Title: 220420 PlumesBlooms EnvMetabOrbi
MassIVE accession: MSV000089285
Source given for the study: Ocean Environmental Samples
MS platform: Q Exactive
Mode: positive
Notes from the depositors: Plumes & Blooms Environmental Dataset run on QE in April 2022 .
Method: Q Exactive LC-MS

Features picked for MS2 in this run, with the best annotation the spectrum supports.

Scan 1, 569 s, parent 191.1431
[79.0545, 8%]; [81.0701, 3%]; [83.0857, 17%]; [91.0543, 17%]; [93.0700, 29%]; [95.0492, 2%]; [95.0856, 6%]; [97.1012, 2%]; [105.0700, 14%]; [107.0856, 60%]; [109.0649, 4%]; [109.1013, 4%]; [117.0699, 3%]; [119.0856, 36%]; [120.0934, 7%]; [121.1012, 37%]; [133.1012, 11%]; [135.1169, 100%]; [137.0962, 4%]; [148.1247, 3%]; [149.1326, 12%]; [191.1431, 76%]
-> Composition C13H19O+; not identified further.
Fragment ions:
  79.0545 = C6H7+ loss of C7H12O
  83.0857 = C6H11+ loss of C7H8O
  91.0543 = C7H7+ loss of C6H12O
  93.0700 = C7H9+ loss of C6H10O
  95.0856 = C7H11+ loss of C6H8O
  105.0700 = C8H9+ loss of C5H10O
  107.0856 = C8H11+ loss of C5H8O
  109.1013 = C8H13+ loss of C5H6O
  119.0856 = C9H11+ loss of C4H8O
  121.1012 = C9H13+ loss of C4H6O
  135.1169 = C10H15+ loss of C3H4O
  137.0962 = C9H13O+ loss of C4H6
  149.1326 = C11H17+ loss of C2H2O
  191.1431 = C13H19O+ (precursor)

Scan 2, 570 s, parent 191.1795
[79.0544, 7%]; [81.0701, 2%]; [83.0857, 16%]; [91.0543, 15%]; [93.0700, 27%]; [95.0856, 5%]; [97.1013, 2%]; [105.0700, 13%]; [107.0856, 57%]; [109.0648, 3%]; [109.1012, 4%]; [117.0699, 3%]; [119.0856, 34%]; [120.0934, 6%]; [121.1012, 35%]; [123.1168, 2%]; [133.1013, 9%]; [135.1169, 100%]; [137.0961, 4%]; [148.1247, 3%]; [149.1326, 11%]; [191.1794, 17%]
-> Composition C14H23+; not identified further.
Fragment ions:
  79.0544 = C6H7+ loss of C8H16
  83.0857 = C6H11+ loss of C8H12
  91.0543 = C7H7+ loss of C7H16
  93.0700 = C7H9+ loss of C7H14
  95.0856 = C7H11+ loss of C7H12
  105.0700 = C8H9+ loss of C6H14
  107.0856 = C8H11+ loss of C6H12
  109.1012 = C8H13+ loss of C6H10
  119.0856 = C9H11+ loss of C5H12
  121.1012 = C9H13+ loss of C5H10
  135.1169 = C10H15+ loss of C4H8
  149.1326 = C11H17+ loss of C3H6
  191.1794 = C14H23+ (precursor)

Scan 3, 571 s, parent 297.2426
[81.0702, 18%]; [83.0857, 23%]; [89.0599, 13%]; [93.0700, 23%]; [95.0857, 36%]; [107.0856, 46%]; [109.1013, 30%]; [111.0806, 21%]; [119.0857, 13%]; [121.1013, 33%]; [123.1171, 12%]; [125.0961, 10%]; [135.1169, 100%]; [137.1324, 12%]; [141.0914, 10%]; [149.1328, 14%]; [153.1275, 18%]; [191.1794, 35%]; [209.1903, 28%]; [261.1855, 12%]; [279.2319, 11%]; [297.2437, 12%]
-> Composition C18H33O3+; not identified further.
Fragment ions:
  81.0702 = C6H9+
  83.0857 = C6H11+
  93.0700 = C7H9+
  95.0857 = C7H11+
  107.0856 = C8H11+ loss of C10H22O3
  109.1013 = C8H13+ loss of C10H20O3
  111.0806 = C7H11O+ loss of C11H22O2
  119.0857 = C9H11+ loss of C9H22O3
  121.1013 = C9H13+ loss of C9H20O3
  123.1171 = C9H15+ loss of C9H18O3
  125.0961 = C8H13O+ loss of C10H20O2
  135.1169 = C10H15+ loss of C8H18O3
  137.1324 = C10H17+ loss of C8H16O3
  141.0914 = C8H13O2+ loss of C10H20O
  149.1328 = C11H17+ loss of C7H16O3
  153.1275 = C10H17O+ loss of C8H16O2
  191.1794 = C14H23+ loss of C4H10O3
  209.1903 = C14H25O+ loss of C4H8O2
  279.2319 = C18H31O2+ loss of H2O
  297.2437 = C18H33O3+ (precursor)

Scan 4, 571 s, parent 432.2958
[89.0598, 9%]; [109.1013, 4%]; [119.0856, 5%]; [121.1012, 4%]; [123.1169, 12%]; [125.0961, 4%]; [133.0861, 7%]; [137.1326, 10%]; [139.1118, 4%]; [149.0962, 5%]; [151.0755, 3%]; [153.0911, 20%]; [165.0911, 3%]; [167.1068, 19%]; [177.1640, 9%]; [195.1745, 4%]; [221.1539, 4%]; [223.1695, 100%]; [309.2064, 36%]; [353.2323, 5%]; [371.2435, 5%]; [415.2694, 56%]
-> Tentative composition C22H42NO7+.
Fragment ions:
  89.0598 = C4H9O2+
  109.1013 = C8H13+
  119.0856 = C9H11+
  123.1169 = C9H15+
  125.0961 = C8H13O+
  137.1326 = C10H17+
  149.0962 = C10H13O+
  153.0911 = C9H13O2+
  167.1068 = C10H15O2+
  177.1640 = C13H21+
  221.1539 = C14H21O2+
  223.1695 = C14H23O2+
  353.2323 = C20H33O5+ loss of C2H9NO2
  371.2435 = C20H35O6+ loss of C2H7NO
  415.2694 = C22H39O7+ loss of NH3

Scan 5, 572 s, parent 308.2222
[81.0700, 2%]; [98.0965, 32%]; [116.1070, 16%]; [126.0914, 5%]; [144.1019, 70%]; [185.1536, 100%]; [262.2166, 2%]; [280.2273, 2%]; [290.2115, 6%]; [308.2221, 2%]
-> Composition C18H30NO3+; not identified further.
Fragment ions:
  98.0965 = C6H12N+
  116.1070 = C6H14NO+ loss of C12H16O2
  126.0914 = C7H12NO+ loss of C11H18O2
  144.1019 = C7H14NO2+ loss of C11H16O
  185.1536 = C11H21O2+ loss of C7H9NO
  290.2115 = C18H28NO2+ loss of H2O
  308.2221 = C18H30NO3+ (precursor)

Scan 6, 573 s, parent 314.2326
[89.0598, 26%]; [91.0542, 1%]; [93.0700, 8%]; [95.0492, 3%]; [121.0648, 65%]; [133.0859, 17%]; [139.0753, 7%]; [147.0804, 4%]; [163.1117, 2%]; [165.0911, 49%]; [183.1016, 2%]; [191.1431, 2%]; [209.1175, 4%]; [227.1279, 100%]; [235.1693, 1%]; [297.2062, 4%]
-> Composition C17H32NO4+; not identified further.
Fragment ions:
  93.0700 = C7H9+
  121.0648 = C8H9O+ loss of C9H23NO3
  139.0753 = C8H11O2+ loss of C9H21NO2
  147.0804 = C10H11O+ loss of C7H21NO3
  165.0911 = C10H13O2+ loss of C7H19NO2
  227.1279 = C12H19O4+ loss of C5H13N

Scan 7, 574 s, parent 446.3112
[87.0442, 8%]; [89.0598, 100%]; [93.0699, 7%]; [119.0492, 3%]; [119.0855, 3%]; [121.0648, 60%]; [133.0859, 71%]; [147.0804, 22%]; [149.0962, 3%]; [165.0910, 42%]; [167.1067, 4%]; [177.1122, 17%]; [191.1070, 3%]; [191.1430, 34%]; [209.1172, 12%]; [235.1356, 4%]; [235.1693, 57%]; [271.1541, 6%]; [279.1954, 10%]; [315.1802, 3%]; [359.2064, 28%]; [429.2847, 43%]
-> Likely formula C23H40O7 ([M+NH4]+, ion C23H44NO7+).
Fragment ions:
  87.0442 = C4H7O2+
  89.0598 = C4H9O2+
  93.0699 = C7H9+
  121.0648 = C8H9O+
  147.0804 = C10H11O+
  165.0910 = C10H13O2+
  167.1067 = C10H15O2+
  177.1122 = C8H17O4+
  191.1430 = C13H19O+
  209.1172 = C12H17O3+
  235.1693 = C15H23O2+
  271.1541 = C14H23O5+ loss of C9H21NO2
  359.2064 = C18H31O7+ loss of C5H13N
  429.2847 = C23H41O7+ loss of NH3

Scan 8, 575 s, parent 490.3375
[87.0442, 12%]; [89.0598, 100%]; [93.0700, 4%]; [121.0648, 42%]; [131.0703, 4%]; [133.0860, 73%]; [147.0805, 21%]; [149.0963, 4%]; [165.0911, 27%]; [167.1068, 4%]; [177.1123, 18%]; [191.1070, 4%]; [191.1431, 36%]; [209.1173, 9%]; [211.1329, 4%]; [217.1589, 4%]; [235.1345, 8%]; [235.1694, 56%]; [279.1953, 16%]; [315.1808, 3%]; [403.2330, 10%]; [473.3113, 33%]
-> Likely formula C25H44O8 ([M+NH4]+, ion C25H48NO8+).
Possible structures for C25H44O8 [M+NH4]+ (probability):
  12% CCC(C)(C)c1ccc(OCCOCCOCCOCCOCCOCCOCCO)cc1 (in silico)
  88% not listed
Fragment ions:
  87.0442 = C4H7O2+
  89.0598 = C4H9O2+
  93.0700 = C7H9+
  121.0648 = C8H9O+
  147.0805 = C10H11O+
  149.0963 = C10H13O+
  165.0911 = C10H13O2+
  177.1123 = C8H17O4+
  191.1070 = C12H15O2+
  191.1431 = C13H19O+
  209.1173 = C12H17O3+
  235.1694 = C15H23O2+
  403.2330 = C20H35O8+ loss of C5H13N
  473.3113 = C25H45O8+ loss of NH3

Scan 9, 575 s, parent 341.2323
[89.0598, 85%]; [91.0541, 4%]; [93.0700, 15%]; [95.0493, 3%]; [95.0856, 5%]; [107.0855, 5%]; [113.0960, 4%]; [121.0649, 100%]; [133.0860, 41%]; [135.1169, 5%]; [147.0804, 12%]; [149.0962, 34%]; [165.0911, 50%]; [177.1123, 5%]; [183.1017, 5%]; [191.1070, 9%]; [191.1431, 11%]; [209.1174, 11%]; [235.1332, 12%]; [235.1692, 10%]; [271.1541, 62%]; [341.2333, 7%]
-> Likely formula C19H32O5 ([M+H]+, ion C19H33O5+).
Possible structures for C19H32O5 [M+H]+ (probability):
  11% CCC(C)(C)c1ccc(OCCOCCOCCOCCO)cc1 (in silico)
  89% not listed
Fragment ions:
  91.0541 = C7H7+
  93.0700 = C7H9+
  95.0856 = C7H11+
  107.0855 = C8H11+
  121.0649 = C8H9O+
  135.1169 = C10H15+
  147.0804 = C10H11O+ loss of C9H22O4
  149.0962 = C10H13O+ loss of C9H20O4
  165.0911 = C10H13O2+ loss of C9H20O3
  183.1017 = C10H15O3+ loss of C9H18O2
  191.1431 = C13H19O+ loss of C6H14O4
  209.1174 = C12H17O3+ loss of C7H16O2
  235.1692 = C15H23O2+ loss of C4H10O3
  271.1541 = C14H23O5+ loss of C5H10
  341.2333 = C19H33O5+ (precursor)

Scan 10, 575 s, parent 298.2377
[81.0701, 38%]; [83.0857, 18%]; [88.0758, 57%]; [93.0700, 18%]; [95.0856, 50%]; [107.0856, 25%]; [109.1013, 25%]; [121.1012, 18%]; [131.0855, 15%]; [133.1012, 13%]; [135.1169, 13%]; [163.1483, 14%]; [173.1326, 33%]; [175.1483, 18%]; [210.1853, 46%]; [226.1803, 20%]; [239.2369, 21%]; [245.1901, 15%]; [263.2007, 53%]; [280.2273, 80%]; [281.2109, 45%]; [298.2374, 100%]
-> Composition C17H32NO3+; not identified further.
Fragment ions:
  81.0701 = C6H9+
  83.0857 = C6H11+
  93.0700 = C7H9+
  95.0856 = C7H11+
  107.0856 = C8H11+ loss of C9H21NO3
  109.1013 = C8H13+ loss of C9H19NO3
  121.1012 = C9H13+ loss of C8H19NO3
  131.0855 = C10H11+ loss of C7H21NO3
  135.1169 = C10H15+ loss of C7H17NO3
  163.1483 = C12H19+ loss of C5H13NO3
  210.1853 = C13H24NO+ loss of C4H8O2
  226.1803 = C13H24NO2+ loss of C4H8O
  239.2369 = C16H31O+ loss of CHNO2
  245.1901 = C17H25O+ loss of 2 H2O + NH3
  263.2007 = C17H27O2+ loss of H2O + NH3
  280.2273 = C17H30NO2+ loss of H2O
  281.2109 = C17H29O3+ loss of NH3
  298.2374 = C17H32NO3+ (precursor)

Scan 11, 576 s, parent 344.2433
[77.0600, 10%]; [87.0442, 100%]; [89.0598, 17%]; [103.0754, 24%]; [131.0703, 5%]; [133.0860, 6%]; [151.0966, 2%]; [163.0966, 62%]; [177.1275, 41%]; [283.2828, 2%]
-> Tentative composition C18H34NO5+.
Fragment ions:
  77.0600 = C3H9O2+
  87.0442 = C4H7O2+
  103.0754 = C5H11O2+
  131.0703 = C6H11O3+
  163.0966 = C7H15O4+ loss of C11H19NO
  177.1275 = C12H17O+ loss of C6H17NO4

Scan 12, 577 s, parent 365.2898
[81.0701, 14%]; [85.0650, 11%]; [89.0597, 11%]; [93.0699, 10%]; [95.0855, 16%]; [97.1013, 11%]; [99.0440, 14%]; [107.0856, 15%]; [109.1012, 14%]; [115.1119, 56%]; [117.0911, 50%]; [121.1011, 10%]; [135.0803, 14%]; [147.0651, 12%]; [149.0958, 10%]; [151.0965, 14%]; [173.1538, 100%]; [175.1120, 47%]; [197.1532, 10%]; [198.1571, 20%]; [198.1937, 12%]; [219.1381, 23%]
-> Composition C19H41O6+; not identified further. Another ion of the same compound would help confirm this.
Fragment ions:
  81.0701 = C6H9+
  85.0650 = C5H9O+
  89.0597 = C4H9O2+
  93.0699 = C7H9+
  95.0855 = C7H11+
  97.1013 = C7H13+
  99.0440 = C5H7O2+
  107.0856 = C8H11+
  109.1012 = C8H13+
  115.1119 = C7H15O+
  117.0911 = C6H13O2+
  121.1011 = C9H13+
  135.0803 = C9H11O+
  147.0651 = C6H11O4+
  149.0958 = C10H13O+
  151.0965 = C6H15O4+
  173.1538 = C10H21O2+ loss of C9H20O4
  175.1120 = C12H15O+ loss of C7H26O5
  197.1532 = C12H21O2+ loss of C7H20O4

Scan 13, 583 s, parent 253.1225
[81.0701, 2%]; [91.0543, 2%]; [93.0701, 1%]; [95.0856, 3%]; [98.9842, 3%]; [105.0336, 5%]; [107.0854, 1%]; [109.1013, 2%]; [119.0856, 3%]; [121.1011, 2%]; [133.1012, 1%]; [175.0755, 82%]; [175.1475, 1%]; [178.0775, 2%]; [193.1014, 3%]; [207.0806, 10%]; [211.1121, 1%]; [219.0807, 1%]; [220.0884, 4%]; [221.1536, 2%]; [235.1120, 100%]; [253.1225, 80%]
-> Likely formula C17H16O2 ([M+H]+, ion C17H17O2+).
Fragment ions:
  105.0336 = C7H5O+ loss of C10H12O
  175.0755 = C11H11O2+ loss of C6H6
  207.0806 = C15H11O+ loss of C2H6O
  235.1120 = C17H15O+ loss of H2O
  253.1225 = C17H17O2+ (precursor)

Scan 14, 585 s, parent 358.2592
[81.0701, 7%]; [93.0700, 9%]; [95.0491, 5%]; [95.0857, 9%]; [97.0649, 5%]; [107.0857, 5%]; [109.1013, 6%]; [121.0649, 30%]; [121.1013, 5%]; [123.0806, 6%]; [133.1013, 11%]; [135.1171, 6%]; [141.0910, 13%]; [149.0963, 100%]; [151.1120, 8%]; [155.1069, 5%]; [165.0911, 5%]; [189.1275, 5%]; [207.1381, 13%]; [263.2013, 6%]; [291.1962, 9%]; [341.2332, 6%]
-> Tentative composition C19H36NO5+.
Fragment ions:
  81.0701 = C6H9+
  93.0700 = C7H9+
  95.0491 = C6H7O+
  95.0857 = C7H11+
  97.0649 = C6H9O+
  107.0857 = C8H11+
  109.1013 = C8H13+
  121.0649 = C8H9O+
  121.1013 = C9H13+
  123.0806 = C8H11O+
  135.1171 = C10H15+
  141.0910 = C8H13O2+
  149.0963 = C10H13O+
  151.1120 = C10H15O+
  155.1069 = C9H15O2+
  165.0911 = C10H13O2+ loss of C9H23NO3
  189.1275 = C13H17O+ loss of C6H19NO4
  263.2013 = C17H27O2+ loss of C2H9NO3
  291.1962 = C18H27O3+ loss of CH9NO2
  341.2332 = C19H33O5+ loss of NH3

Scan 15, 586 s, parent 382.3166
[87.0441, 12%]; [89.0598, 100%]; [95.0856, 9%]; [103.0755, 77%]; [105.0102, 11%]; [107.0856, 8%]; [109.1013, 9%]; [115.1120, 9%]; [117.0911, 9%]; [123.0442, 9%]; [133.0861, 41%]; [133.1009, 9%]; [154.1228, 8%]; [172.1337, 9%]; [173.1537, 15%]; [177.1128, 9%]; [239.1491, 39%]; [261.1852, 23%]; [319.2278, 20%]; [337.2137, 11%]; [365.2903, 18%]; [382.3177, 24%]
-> Likely formula C19H40O6 ([M+NH4]+, ion C19H44NO6+). Class: Organooxygen compounds.
Fragment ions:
  87.0441 = C4H7O2+
  89.0598 = C4H9O2+
  95.0856 = C7H11+
  103.0755 = C5H11O2+
  107.0856 = C8H11+
  109.1013 = C8H13+
  115.1120 = C7H15O+
  117.0911 = C6H13O2+
  123.0442 = C7H7O2+
  154.1228 = C9H16NO+
  172.1337 = C9H18NO2+
  173.1537 = C10H21O2+
  177.1128 = C8H17O4+
  239.1491 = C10H23O6+ loss of C9H21N
  365.2903 = C19H41O6+ loss of NH3
  382.3177 = C19H44NO6+ (precursor)

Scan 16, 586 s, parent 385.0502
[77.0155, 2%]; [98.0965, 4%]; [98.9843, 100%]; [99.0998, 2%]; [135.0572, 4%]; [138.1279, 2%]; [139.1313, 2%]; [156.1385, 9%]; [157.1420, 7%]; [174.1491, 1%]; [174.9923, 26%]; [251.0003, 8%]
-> Likely formula C12H24Cl3O5P ([M+H]+, ion C12H25Cl3O5P+).
Possible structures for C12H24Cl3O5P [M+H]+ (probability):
  6% CC(CCl)OCC(C)OP(=O)(OC(C)CCl)OC(C)CCl (in silico)
  4% 3-(3-chloropropoxy)propyl bis(3-chloropropyl) phosphate, O=P(OCCCCl)(OCCCCl)OCCCOCCCCl
  3% CC(Cl)COC(C)COP(=O)(OCC(C)Cl)OCC(C)Cl (in silico)
  87% not listed

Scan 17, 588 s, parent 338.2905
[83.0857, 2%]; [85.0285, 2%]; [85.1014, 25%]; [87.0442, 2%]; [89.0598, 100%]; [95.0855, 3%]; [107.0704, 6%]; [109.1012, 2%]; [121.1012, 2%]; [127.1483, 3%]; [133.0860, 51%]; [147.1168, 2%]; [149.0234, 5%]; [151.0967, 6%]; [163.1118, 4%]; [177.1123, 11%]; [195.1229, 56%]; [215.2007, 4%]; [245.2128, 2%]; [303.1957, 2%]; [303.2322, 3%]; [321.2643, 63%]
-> Likely formula C17H36O5 ([M+NH4]+, ion C17H40NO5+).
Possible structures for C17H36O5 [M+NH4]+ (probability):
  34% 2-[2-[2-(2-nonoxyethoxy)ethoxy]ethoxy]ethanol, CCCCCCCCCOCCOCCOCCOCCO
  6% 2-[2-[2-[2-(7-methyloctoxy)ethoxy]ethoxy]ethoxy]ethanol, CC(C)CCCCCCOCCOCCOCCOCCO
  60% not listed
Fragment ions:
  85.1014 = C6H13+
  107.0704 = C4H11O3+
  151.0967 = C6H15O4+ loss of C11H25NO
  163.1118 = C11H15O+ loss of C6H25NO4
  195.1229 = C8H19O5+ loss of C9H21N
  321.2643 = C17H37O5+ loss of NH3

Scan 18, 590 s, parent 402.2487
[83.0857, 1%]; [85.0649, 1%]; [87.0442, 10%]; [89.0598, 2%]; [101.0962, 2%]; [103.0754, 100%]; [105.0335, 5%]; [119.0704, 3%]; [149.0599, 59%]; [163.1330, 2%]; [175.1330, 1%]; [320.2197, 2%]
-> Level 4: C20H32O7 | [M+NH4]+.
Fragment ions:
  87.0442 = C4H7O2+
  103.0754 = C5H11O2+
  105.0335 = C7H5O+
  149.0599 = C9H9O2+

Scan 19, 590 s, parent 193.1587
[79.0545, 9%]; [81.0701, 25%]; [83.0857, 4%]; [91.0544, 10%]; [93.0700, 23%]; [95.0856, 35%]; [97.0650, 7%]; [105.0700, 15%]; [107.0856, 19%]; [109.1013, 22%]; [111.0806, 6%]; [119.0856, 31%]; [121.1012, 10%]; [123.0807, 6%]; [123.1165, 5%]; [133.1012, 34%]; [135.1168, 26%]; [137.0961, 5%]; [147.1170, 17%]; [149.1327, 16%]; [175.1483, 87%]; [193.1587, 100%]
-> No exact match. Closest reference: 12-Hydroxy lauric acid, O=C(O)CCCCCCCCCCCO ([M+H-2H2O]+ 181.1587), shifted by +12.0000 (+C). Ion formula C13H21O+. The link is tentative.
Fragment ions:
  79.0545 = C6H7+ loss of C7H14O
  81.0701 = C6H9+ loss of C7H12O
  83.0857 = C6H11+ loss of C7H10O
  91.0544 = C7H7+ loss of C6H14O
  93.0700 = C7H9+ loss of C6H12O
  95.0856 = C7H11+ loss of C6H10O
  97.0650 = C6H9O+ loss of C7H12
  105.0700 = C8H9+ loss of C5H12O
  107.0856 = C8H11+ loss of C5H10O
  109.1013 = C8H13+ loss of C5H8O
  111.0806 = C7H11O+ loss of C6H10
  119.0856 = C9H11+ loss of C4H10O
  121.1012 = C9H13+ loss of C4H8O
  123.0807 = C8H11O+ loss of C5H10
  123.1165 = C9H15+ loss of C4H6O
  135.1168 = C10H15+ loss of C3H6O
  137.0961 = C9H13O+ loss of C4H8
  147.1170 = C11H15+ loss of C2H6O
  149.1327 = C11H17+ loss of C2H4O
  175.1483 = C13H19+ loss of H2O
  193.1587 = C13H21O+ (precursor)

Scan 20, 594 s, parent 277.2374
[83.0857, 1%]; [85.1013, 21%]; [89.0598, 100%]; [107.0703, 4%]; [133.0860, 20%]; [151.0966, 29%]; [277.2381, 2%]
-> Composition C15H33O4+; not identified further. Class: Organooxygen compounds.
Fragment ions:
  85.1013 = C6H13+ loss of C9H20O4
  151.0966 = C6H15O4+ loss of C9H18
  277.2381 = C15H33O4+ (precursor)

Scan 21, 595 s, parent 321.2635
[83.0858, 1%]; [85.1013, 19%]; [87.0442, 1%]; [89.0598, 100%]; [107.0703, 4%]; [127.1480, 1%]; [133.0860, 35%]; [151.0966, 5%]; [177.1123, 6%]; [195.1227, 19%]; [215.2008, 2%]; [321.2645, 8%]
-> Composition C17H37O5+; not identified further.
Fragment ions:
  85.1013 = C6H13+
  151.0966 = C6H15O4+ loss of C11H22O
  195.1227 = C8H19O5+ loss of C9H18
  321.2645 = C17H37O5+ (precursor)

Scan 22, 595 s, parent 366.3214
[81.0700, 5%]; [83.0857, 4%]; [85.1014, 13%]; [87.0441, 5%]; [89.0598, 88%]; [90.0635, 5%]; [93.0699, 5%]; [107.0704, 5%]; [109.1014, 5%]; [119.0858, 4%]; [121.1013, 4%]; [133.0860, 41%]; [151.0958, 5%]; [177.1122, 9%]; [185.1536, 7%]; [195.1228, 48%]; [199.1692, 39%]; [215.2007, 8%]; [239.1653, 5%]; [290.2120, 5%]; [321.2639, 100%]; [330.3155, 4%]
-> Likely formula C19H40O5 ([M+NH4]+, ion C19H44NO5+).
Possible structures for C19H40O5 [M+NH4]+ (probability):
  23% 2-[2-[2-(2-undecoxyethoxy)ethoxy]ethoxy]ethanol, CCCCCCCCCCCOCCOCCOCCOCCO
  77% not listed
Fragment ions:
  81.0700 = C6H9+
  83.0857 = C6H11+
  85.1014 = C6H13+
  87.0441 = C4H7O2+
  93.0699 = C7H9+
  107.0704 = C4H11O3+
  109.1014 = C8H13+
  119.0858 = C9H11+
  121.1013 = C9H13+
  151.0958 = C6H15O4+
  185.1536 = C11H21O2+ loss of C8H23NO3
  195.1228 = C8H19O5+ loss of C11H25N
  199.1692 = C12H23O2+ loss of C7H21NO3
  321.2639 = C17H37O5+ loss of C2H7N

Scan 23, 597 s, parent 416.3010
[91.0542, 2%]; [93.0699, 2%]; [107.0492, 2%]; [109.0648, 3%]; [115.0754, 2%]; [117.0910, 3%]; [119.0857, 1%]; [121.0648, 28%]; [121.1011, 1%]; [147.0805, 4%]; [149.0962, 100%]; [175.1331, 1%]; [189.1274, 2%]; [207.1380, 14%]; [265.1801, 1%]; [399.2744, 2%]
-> Tentative composition C22H42NO6+.
Fragment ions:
  121.0648 = C8H9O+
  149.0962 = C10H13O+
  207.1380 = C13H19O2+

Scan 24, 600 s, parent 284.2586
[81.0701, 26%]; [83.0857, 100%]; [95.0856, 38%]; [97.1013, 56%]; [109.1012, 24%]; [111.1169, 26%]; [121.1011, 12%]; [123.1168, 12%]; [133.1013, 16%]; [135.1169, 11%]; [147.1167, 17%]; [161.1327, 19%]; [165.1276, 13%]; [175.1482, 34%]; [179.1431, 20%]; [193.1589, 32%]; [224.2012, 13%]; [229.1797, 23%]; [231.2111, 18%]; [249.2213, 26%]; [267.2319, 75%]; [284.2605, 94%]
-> Not annotated.

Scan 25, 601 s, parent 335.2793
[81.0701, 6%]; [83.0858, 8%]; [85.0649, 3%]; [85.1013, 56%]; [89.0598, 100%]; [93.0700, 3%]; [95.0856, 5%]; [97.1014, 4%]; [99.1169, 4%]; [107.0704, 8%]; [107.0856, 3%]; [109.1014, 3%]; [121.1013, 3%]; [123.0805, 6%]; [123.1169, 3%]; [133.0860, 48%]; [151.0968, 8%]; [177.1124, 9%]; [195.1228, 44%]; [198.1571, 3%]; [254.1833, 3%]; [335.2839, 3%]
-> Likely formula C18H38O5 ([M+H]+, ion C18H39O5+).
Possible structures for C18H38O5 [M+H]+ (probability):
  30% 2-[2-[2-(2-decoxyethoxy)ethoxy]ethoxy]ethanol, CCCCCCCCCCOCCOCCOCCOCCO
  7% 2-[2-[2-[2-(3-methylnonoxy)ethoxy]ethoxy]ethoxy]ethanol, CCCCCCC(C)CCOCCOCCOCCOCCO
  6% 2-[2-[2-[2-(8-methylnonoxy)ethoxy]ethoxy]ethoxy]ethanol, CC(C)CCCCCCCOCCOCCOCCOCCO
  3% 2-[2-[2-[2-(7-methylnonoxy)ethoxy]ethoxy]ethoxy]ethanol, CCC(C)CCCCCCOCCOCCOCCOCCO
  54% not listed
Fragment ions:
  81.0701 = C6H9+
  83.0858 = C6H11+
  85.1013 = C6H13+
  95.0856 = C7H11+
  107.0704 = C4H11O3+
  123.0805 = C8H11O+
  151.0968 = C6H15O4+ loss of C12H24O
  195.1228 = C8H19O5+ loss of C10H20
